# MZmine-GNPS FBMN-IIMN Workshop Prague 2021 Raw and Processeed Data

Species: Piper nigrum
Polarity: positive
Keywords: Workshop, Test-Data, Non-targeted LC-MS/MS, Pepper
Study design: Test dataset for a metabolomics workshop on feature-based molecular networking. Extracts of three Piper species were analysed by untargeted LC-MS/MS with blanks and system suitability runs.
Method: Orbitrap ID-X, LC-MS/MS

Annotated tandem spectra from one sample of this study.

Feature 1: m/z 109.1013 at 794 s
	109.1009 9.17 C8H13+ (precursor)
	91.0538 2.41
	88.9520 7.92
	86.0059 4.69
	81.0696 26.81 C6H9+ loss of C2H4
	80.0617 3.28
	79.0539 22.72 C6H7+ loss of C2H6
	70.9415 8.37
	69.0696 6.87 C5H9+ loss of C3H4
	67.0539 100.00 C5H7+ loss of C3H6
	65.0383 7.98 C5H5+ loss of C3H8
	55.0540 27.71 C4H7+ loss of C4H6
	53.0383 4.71 C4H5+ loss of C4H8
ID: Ion formula C8H13+; adduct and structure open. Confidence 1.00.

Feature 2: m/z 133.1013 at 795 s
	117.0698 5.23 C9H9+ loss of CH4
	115.0544 6.24
	109.0649 5.66
	107.0852 29.93 C8H11+ loss of C2H2
	105.0696 18.98 C8H9+ loss of C2H4
	95.0488 42.29
	93.0695 53.08 C7H9+ loss of C3H4
	91.0539 71.73 C7H7+ loss of C3H6
	82.0134 5.62
	81.0695 16.96 C6H9+ loss of C4H4
	79.0539 100.00 C6H7+ loss of C4H6
	77.0382 13.29 C6H5+ loss of C4H8
	71.0288 37.38
	67.0539 21.80 C5H7+ loss of C5H6
	55.0540 21.34 C4H7+ loss of C6H6
	55.0176 47.66
	52.9399 15.16
	51.9399 7.56
ID: Ion formula C10H13+; adduct and structure open. Confidence 1.00.

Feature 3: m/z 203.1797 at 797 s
	161.1322 14.97 C12H17+ loss of C3H6
	147.1165 56.79 C11H15+ loss of C4H8
	133.1009 49.10 C10H13+ loss of C5H10
	123.1165 11.28 C9H15+ loss of C6H8
	121.1008 26.03 C9H13+ loss of C6H10
	119.0852 74.32 C9H11+ loss of C6H12
	109.1008 54.35 C8H13+ loss of C7H10
	107.0852 37.70 C8H11+ loss of C7H12
	105.0695 100.00 C8H9+ loss of C7H14
	95.0852 97.61 C7H11+
	93.0695 33.33 C7H9+
	91.0539 28.05 C7H7+
	83.0852 6.91 C6H11+
	81.0695 72.95 C6H9+
	79.0539 17.94 C6H7+
	69.0696 20.34 C5H9+
	67.0539 37.70 C5H7+
	55.0540 22.42 C4H7+
ID: Ion formula C15H23+; adduct and structure open. Confidence 1.00.

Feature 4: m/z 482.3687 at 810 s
	311.1424 2.31
	305.0198 2.57
	195.1228 3.43
	177.1120 7.14 C8H17O4+
	175.0967 5.70 C8H15O4+
	160.0221 2.21
	133.0856 43.73 C6H13O3+
	131.0700 13.55 C6H11O3+
	103.0751 4.49 C5H11O2+
	103.0386 52.39 C4H7O3+
	89.0593 100.00 C4H9O2+
	87.0436 24.60 C4H7O2+
ID: Ion C24H52NO8+, likely [M+NH4]+ of C24H48O8; structure open. Likely class: Carboxylic acids and derivatives. Confidence 0.98.

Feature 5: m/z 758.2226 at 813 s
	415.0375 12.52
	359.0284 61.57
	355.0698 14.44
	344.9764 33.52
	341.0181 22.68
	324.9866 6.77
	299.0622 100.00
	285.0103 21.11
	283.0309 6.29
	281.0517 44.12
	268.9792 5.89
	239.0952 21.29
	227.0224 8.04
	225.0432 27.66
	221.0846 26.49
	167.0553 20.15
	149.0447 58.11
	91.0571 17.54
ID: Unassigned.

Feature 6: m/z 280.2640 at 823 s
	220.0601 13.09
	219.0573 5.23
	192.9110 7.75
	168.1374 8.95 C10H18NO+
	154.1221 13.53 C9H16NO+
	140.1066 19.19 C8H14NO+
	126.0916 6.99 C7H12NO+
	98.0596 95.21 C5H8NO+
	95.0853 8.18 C7H11+
	81.0699 6.79 C6H9+
	75.0182 4.71
	72.0805 100.00 C4H10N+
	70.0650 5.85 C4H8N+
	69.0695 14.48 C5H9+
	67.0540 5.83 C5H7+
	57.0696 10.80 C4H9+
ID: Ion formula C18H34NO+; adduct and structure open. Likely class: Pyrrolidines. Confidence 1.00.

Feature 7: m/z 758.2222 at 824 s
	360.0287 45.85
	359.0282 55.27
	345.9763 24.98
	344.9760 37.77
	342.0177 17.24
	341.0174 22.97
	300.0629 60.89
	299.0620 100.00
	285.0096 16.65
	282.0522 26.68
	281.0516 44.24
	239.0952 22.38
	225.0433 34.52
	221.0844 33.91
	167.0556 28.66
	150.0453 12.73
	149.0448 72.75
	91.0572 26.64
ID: Not annotated.

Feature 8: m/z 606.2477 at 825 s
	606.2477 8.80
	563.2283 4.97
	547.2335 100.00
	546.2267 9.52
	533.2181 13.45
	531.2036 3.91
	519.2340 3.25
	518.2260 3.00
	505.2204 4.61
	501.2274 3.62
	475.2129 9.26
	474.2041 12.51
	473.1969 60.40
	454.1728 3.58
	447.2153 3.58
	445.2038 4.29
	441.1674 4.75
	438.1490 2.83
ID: No annotation.

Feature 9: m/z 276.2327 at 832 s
	276.2329 4.06 C18H30NO+ (precursor)
	137.0832 18.76 C8H11NO+•
	136.0755 3.33
	124.0754 4.30 C7H10NO+
	121.0646 3.32
	107.0853 4.05 C8H11+
	107.0488 66.75 C7H7O+
	98.0597 100.00 C5H8NO+
	95.0852 5.47 C7H11+
	95.0487 4.52 C6H7O+
	93.0695 9.18 C7H9+
	81.0695 8.92 C6H9+
	79.0539 12.38 C6H7+
	72.0805 23.34 C4H10N+
	70.0648 15.92 C4H8N+
	69.0695 22.92 C5H9+
	67.0539 7.52 C5H7+
	57.0697 6.34 C4H9+
ID: Ion formula C18H30NO+; adduct and structure open. Likely class: Pyrrolidines. Confidence 0.96.

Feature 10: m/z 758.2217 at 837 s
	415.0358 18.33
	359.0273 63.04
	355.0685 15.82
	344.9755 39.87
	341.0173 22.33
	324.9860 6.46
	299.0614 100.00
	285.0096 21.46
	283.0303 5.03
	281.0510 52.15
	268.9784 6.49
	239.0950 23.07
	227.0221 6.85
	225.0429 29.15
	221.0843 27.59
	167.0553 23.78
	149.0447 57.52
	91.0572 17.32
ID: No confident match or formula.

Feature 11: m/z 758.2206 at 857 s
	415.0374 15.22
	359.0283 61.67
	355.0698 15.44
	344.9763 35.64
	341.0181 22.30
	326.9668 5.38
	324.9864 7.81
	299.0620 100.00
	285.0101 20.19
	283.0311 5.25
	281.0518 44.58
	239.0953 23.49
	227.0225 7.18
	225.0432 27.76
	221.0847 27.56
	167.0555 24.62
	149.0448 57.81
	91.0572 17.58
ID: No confident match or formula.

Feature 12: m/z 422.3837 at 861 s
	195.1224 21.86 C8H19O5+
	177.1119 2.54
	151.0965 3.52
	133.0856 39.70
	107.0701 2.11
	90.0628 4.85
	89.0593 100.00
	87.0438 2.35
ID: Ion C23H52NO5+, likely [M+NH4]+ of C23H48O5; structure open. Likely class: Organooxygen compounds. Confidence 0.95.
Chance of each structure for C23H48O5 [M+NH4]+: 2-[2-[2-(2-pentadecoxyethoxy)ethoxy]ethoxy]ethanol, CCCCCCCCCCCCCCCOCCOCCOCCOCCO 0.52; other 0.48

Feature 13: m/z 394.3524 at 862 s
	195.1226 13.44 C8H19O5+
	177.1120 3.21
	151.0963 6.69 C6H15O4+
	133.0856 34.67
	107.0699 3.41
	89.0593 100.00
ID: Ion C21H48NO5+, likely [M+NH4]+ of C21H44O5; structure open. Likely class: Organooxygen compounds. Confidence 0.97.
Chance of each structure for C21H44O5 [M+NH4]+: 2-[2-[2-(2-tridecoxyethoxy)ethoxy]ethoxy]ethanol, CCCCCCCCCCCCCOCCOCCOCCOCCO 0.13; 2-[2-[2-(2-tridecan-7-yloxyethoxy)ethoxy]ethoxy]ethanol, CCCCCCC(CCCCCC)OCCOCCOCCOCCO 0.06; CCCCCCCCCCCC(C)OCCOCCOCCOCCO (in silico) 0.04; other 0.77

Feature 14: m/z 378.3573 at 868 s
	195.1224 2.94
	151.0961 11.85 C6H15O4+
	134.0888 6.77
	133.0858 15.25
	107.0704 2.58
	90.0628 16.52
	89.0594 100.00
	87.0438 2.26
	71.0853 2.01
ID: Ion C21H48NO4+, likely [M+NH4]+ of C21H44O4; structure open. Likely class: Organooxygen compounds. Confidence 0.98.
Chance of each structure for C21H44O4 [M+NH4]+: 2-[2-(2-pentadecoxyethoxy)ethoxy]ethanol, CCCCCCCCCCCCCCCOCCOCCOCCO 0.48; other 0.52

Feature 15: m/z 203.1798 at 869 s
	161.1329 14.01 C12H17+ loss of C3H6
	147.1172 40.09 C11H15+ loss of C4H8
	145.1017 16.64 C11H13+ loss of C4H10
	133.1015 49.68 C10H13+ loss of C5H10
	131.0858 16.72 C10H11+ loss of C5H12
	121.1012 15.58 C9H13+ loss of C6H10
	119.0859 85.45 C9H11+ loss of C6H12
	109.1014 38.62 C8H13+ loss of C7H10
	107.0858 30.69 C8H11+ loss of C7H12
	105.0701 100.00 C8H9+ loss of C7H14
	95.0857 65.72 C7H11+
	93.0700 24.06 C7H9+
	91.0545 28.42 C7H7+
	81.0700 46.85 C6H9+
	79.0542 12.57 C6H7+
	69.0700 27.49 C5H9+
	67.0543 31.76 C5H7+
	55.0544 35.13 C4H7+
ID: Ion formula C15H23+; adduct and structure open. Confidence 1.00.

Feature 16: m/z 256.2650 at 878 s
	256.2637 46.66 C16H34NO+ (precursor)
	130.1226 7.03 C7H16NO+
	116.1067 16.02 C6H14NO+
	102.0911 51.27 C5H12NO+
	100.0753 5.03 C5H10NO+
	97.1011 3.68 C7H13+
	95.0852 6.41 C7H11+
	88.0754 100.00 C4H10NO+
	86.0599 3.70 C4H8NO+
	85.1008 3.59 C6H13+
	83.0853 7.31 C6H11+
	81.0697 5.92 C6H9+
	74.0597 23.58 C3H8NO+
	71.0852 14.72 C5H11+
	69.0696 11.74 C5H9+
	60.0442 5.50
	57.0697 63.57 C4H9+
	55.0541 12.15 C4H7+
ID: [M+H]+ of Palmitamide (C16H33NO); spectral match. CCCCCCCCCCCCCCCC(N)=O Chain isomers are possible. Belongs to Lipids and lipid-like molecules > Fatty Acyls.

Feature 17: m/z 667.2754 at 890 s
	649.2643 41.06 C37H37N4O7+ loss of H2O
	621.2700 52.44 C36H37N4O6+ loss of CH2O2
	607.2540 15.82 C35H35N4O6+ loss of C2H4O2
	590.2518 22.81
	589.2444 84.38
	580.2674 57.67 C36H38NO6+ loss of CHN3O2
	563.2648 96.24 C34H35N4O4+
	561.2522 12.02
	536.2810 12.14
	518.2299 17.44
	517.2238 100.00
	516.2144 17.90 C34H30NO4+
	515.2065 27.71
	506.1930 11.87
	505.1852 15.14
	479.2066 41.04
	462.2392 13.06
	435.2189 21.44 C30H29NO2+•
ID: Ion C37H39N4O8+, likely [M+H]+ of C37H38N4O8; structure open. Likely class: Tetrapyrroles and derivatives. Confidence 0.92.
Chance of each structure for C37H38N4O8 [M+H]+: C=CC1=C(C)C2=NC1=CC1=NC(=C(CC)C1=CO)C=C1N=C3C(=C1C)C(=O)OC(O)(C(=O)OC)C3=C1NC(=C2)C(C)C1CCC(=O)OCC 0.17; other 0.83

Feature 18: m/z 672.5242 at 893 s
	177.1117 6.20 C8H17O4+
	133.0855 49.41 C6H13O3+
	89.0593 100.00 C4H9O2+
	87.0436 10.89 C4H7O2+
ID: Ion C34H74NO11+, likely [M+NH4]+ of C34H70O11; structure open. Likely class: Organooxygen compounds. Confidence 0.91.
Chance of each structure for C34H70O11 [M+NH4]+: CCCCCCCCCCCCCCOCCOCCOCCOCCOCCOCCOCCOCCOCCOCCO 0.28; CCCCCCCCCCCCC(C)OCCOCCOCCOCCOCCOCCOCCOCCOCCOCCO (in silico) 0.05; other 0.67

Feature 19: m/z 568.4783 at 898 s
	374.4596 3.96
	370.9514 4.16
	370.7920 4.12
	269.2474 16.37 C17H33O2+
	172.8118 4.76
	133.0855 43.85
	127.8796 4.68
	89.0593 100.00
	87.0437 8.42 C4H7O2+
ID: Ion C30H66NO8+, likely [M+NH4]+ of C30H62O8; structure open. Likely class: Organooxygen compounds. Confidence 0.95.
Chance of each structure for C30H62O8 [M+NH4]+: CCCCCCCCCCCCCCCCOCCOCCOCCOCCOCCOCCOCCO 0.51; other 0.49

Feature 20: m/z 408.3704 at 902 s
	195.1225 16.93 C8H19O5+
	177.1121 3.28
	151.0961 6.44 C6H15O4+
	133.0856 35.38
	107.0698 3.51
	89.0592 100.00
ID: Ion C22H50NO5+, likely [M+NH4]+ of C22H46O5; structure open. Likely class: Organooxygen compounds. Confidence 0.94.
Chance of each structure for C22H46O5 [M+NH4]+: 2-[2-[2-(2-tetradecoxyethoxy)ethoxy]ethoxy]ethanol, CCCCCCCCCCCCCCOCCOCCOCCOCCO 0.58; other 0.42

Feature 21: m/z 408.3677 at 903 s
	195.1225 16.48 C8H19O5+
	177.1121 4.32
	151.0962 6.06 C6H15O4+
	133.0856 34.40
	107.0698 3.67
	89.0593 100.00
ID: Ion C22H50NO5+, likely [M+NH4]+ of C22H46O5; structure open. Likely class: Organooxygen compounds. Confidence 0.94.
Chance of each structure for C22H46O5 [M+NH4]+: 2-[2-[2-(2-tetradecoxyethoxy)ethoxy]ethoxy]ethanol, CCCCCCCCCCCCCCOCCOCCOCCOCCO 0.58; other 0.42

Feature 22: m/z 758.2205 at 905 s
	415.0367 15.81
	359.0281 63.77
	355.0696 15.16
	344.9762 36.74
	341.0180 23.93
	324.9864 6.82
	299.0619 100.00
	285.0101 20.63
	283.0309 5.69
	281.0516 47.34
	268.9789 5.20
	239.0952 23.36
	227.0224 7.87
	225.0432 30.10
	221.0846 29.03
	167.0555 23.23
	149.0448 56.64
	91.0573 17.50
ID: No confident match or formula.

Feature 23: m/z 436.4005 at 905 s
	375.0042 3.49
	264.1814 2.85
	195.1223 24.73 C8H19O5+
	181.0854 4.08
	154.1225 3.92
	151.0964 5.45 C6H15O4+
	133.0855 33.11
	95.0057 3.25
	89.0593 100.00
	87.0438 5.64 C4H7O2+
ID: Ion C24H54NO5+, likely [M+NH4]+ of C24H50O5; structure open. Likely class: Organooxygen compounds. Confidence 0.92.
Chance of each structure for C24H50O5 [M+NH4]+: 2-[2-[2-(2-hexadecoxyethoxy)ethoxy]ethoxy]ethanol, CCCCCCCCCCCCCCCCOCCOCCOCCOCCO 0.51; other 0.49

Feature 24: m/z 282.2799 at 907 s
	282.2792 100.00 C18H36NO+ (precursor)
	156.1378 2.96
	142.1222 8.19 C8H16NO+
	134.0959 3.70
	128.1066 5.13 C7H14NO+
	98.0596 3.41
	97.1008 2.01
	95.0851 2.89
	83.0851 2.66
	81.0694 2.41
	72.0803 92.09 C4H10N+
	71.0851 3.81 C5H11+
	70.0648 2.73
	69.0695 5.26 C5H9+
	57.0696 11.43 C4H9+
ID: Ion formula C18H36NO+; adduct and structure open. May be an in-source fragment. Confidence 1.00.

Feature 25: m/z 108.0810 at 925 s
	108.0804 100.00 C7H10N+ (precursor)
	93.0569 4.86 C6H7N+•
	92.0492 3.77 C6H6N+ loss of CH4
	80.0493 1.69 C5H6N+ loss of C2H4
	79.0540 0.84 C6H7+ loss of CH3N
	67.0539 20.53 C5H7+ loss of C2H3N
	65.0383 11.95 C5H5+ loss of C2H5N
ID: Ion formula C7H10N+; adduct and structure open. Likely class: Pyridines and derivatives. Confidence 1.00.

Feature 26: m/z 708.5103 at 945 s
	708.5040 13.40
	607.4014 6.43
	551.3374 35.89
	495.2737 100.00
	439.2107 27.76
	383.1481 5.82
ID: No annotation.

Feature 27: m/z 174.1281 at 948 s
	174.1275 39.33 C12H16N+ (precursor)
	159.1039 34.35 C11H13N+•
	158.0963 16.30 C11H12N+ loss of CH4
	146.0968 7.70 C10H12N+ loss of C2H4
	145.0882 21.36 C10H11N+•
	144.0805 43.16 C10H10N+ loss of C2H6
	132.0803 100.00 C9H10N+ loss of C3H6
	131.0724 13.06 C9H9N+•
	130.0646 16.03 C9H8N+ loss of C3H8
	118.0648 66.94 C8H8N+ loss of C4H8
	117.0568 21.34 C8H7N+•
	106.0648 25.20 C7H8N+ loss of C5H8
	105.0692 3.92 C8H9+ loss of C4H7N
	91.0539 20.59 C7H7+ loss of C5H9N
	86.0598 5.75
	79.0540 4.10 C6H7+ loss of C6H9N
	57.0695 12.12 C4H9+
ID: Level 2: 2,2,4-Trimethyl-1,2-dihydroquinoline | C12H15N | [M+H]+ | CC1=CC(C)(C)Nc2ccccc21 A positional isomer or stereoisomer could give the same spectrum. Belongs to Organoheterocyclic compounds > Quinolines and derivatives.

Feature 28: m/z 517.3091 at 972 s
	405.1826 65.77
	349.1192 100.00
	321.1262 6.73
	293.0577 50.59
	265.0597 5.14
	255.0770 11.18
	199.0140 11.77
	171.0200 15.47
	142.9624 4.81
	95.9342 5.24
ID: Unassigned.

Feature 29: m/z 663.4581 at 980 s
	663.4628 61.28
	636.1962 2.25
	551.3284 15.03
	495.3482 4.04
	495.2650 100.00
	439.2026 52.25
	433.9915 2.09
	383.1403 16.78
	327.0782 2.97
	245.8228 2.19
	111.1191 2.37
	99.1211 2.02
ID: Not annotated.
